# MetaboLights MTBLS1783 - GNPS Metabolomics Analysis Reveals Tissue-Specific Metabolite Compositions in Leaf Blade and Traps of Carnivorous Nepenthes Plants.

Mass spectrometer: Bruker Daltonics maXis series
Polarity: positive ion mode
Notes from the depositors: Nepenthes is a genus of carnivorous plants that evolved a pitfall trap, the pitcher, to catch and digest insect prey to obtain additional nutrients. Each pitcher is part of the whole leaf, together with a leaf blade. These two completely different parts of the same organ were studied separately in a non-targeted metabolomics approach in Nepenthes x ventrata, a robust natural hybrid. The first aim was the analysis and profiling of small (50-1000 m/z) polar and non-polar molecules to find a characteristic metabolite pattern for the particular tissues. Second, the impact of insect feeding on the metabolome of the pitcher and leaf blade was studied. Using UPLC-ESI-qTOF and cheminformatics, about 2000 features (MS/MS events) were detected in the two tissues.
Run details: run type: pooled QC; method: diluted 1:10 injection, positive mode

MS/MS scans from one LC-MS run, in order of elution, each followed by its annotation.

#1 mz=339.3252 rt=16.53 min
ABUNDANT, above 25% of base peak: [57.070 [C4H9+], 69.070 [C5H9+], 85.101 [C6H13+], 93.070 [C7H9+], 97.065 [C6H9O+], 111.080 [C7H11O+], 125.096 [C8H13O+], 153.127 [C10H17O+ (loss of C12H26O)]]
LESS ABUNDANT, 5-25%: [44.965, 55.054 [C4H7+], 58.072, 71.085 [C5H11+], 73.067, 79.054 [C6H7+], 81.069 [C6H9+], 82.104, 83.050 [C5H7O+], 83.085 [C6H11+], 84.089, 95.086 [C7H11+], 97.102 [C7H13+], 99.116 [C7H15+], 107.086 [C8H11+], 111.117 [C8H15+], 115.073, 121.102 [C9H13+], 130.091, 135.118, 139.114, 149.130, 167.141, 185.152, 247.242, 248.242, 265.255, 266.257]
Assignment: Ion formula C22H43O2+; adduct and structure open. Estimated probability 0.98.
Ranked candidates for C22H42O2 [M+H]+: 0.06 2-methylpropyl (Z)-octadec-9-enoate, CCCCCCCCC=CCCCCCCCC(=O)OCC(C)C; 0.94 not listed

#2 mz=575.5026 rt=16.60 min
ABUNDANT, above 25% of base peak: [57.070 [C4H9+], 81.070 [C6H9+], 95.085 [C7H11+], 575.502 [C37H67O4+ (precursor)]]
LESS ABUNDANT, 5-25%: [57.087, 67.056, 71.084, 83.085 [C6H11+], 85.101 [C6H13+], 96.089, 97.099, 109.100, 121.103, 127.040, 135.116 [C10H15+], 139.039, 151.038, 239.238 [C16H31O+], 431.423]
LOW ABUNDANCE, below 5%: [58.076, 61.013, 77.038 [C6H5+], 82.072, 86.103, 107.084, 111.081 [C7H11O+], 129.092, 131.090, 137.098, 137.133 [C10H17+], 138.134, 155.047, 167.180, 245.228 [C18H29+], 263.235 [C18H31O+], 357.350]
Assignment: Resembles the [M+H-H2O]+ spectrum of DG 34:1 (m/z 577.5190); the precursor differs by -H2. That gives C37H67O4+. The scaffold is a hypothesis.

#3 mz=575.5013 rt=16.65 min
ABUNDANT, above 25% of base peak: [95.085 [C7H11+], 575.504 [C37H67O4+ (precursor)]]
LESS ABUNDANT, 5-25%: [55.053 [C4H7+], 57.071, 67.054 [C5H7+], 69.069 [C5H9+], 71.085 [C5H11+], 77.038 [C6H5+], 79.054 [C6H7+], 81.070 [C6H9+], 83.086 [C6H11+], 85.100 [C6H13+], 93.070 [C7H9+], 96.087, 97.101 [C7H13+], 105.071, 109.101 [C8H13+], 123.116 [C9H15+], 133.100 [C10H13+], 139.039 [C7H7O3+], 313.276]
LOW ABUNDANCE, below 5%: [58.073, 68.057, 72.088, 91.054 [C7H7+], 106.073, 110.105, 119.062, 127.041, 127.150, 135.117 [C10H15+], 147.117 [C11H15+], 151.147 [C11H19+], 161.134, 165.055 [C9H9O3+], 239.240]
Assignment: C37H67O4+; most likely C37H68O5 as [M+H-H2O]+. No structure assigned. Likely class: Glycerolipids. Estimated probability 0.91.
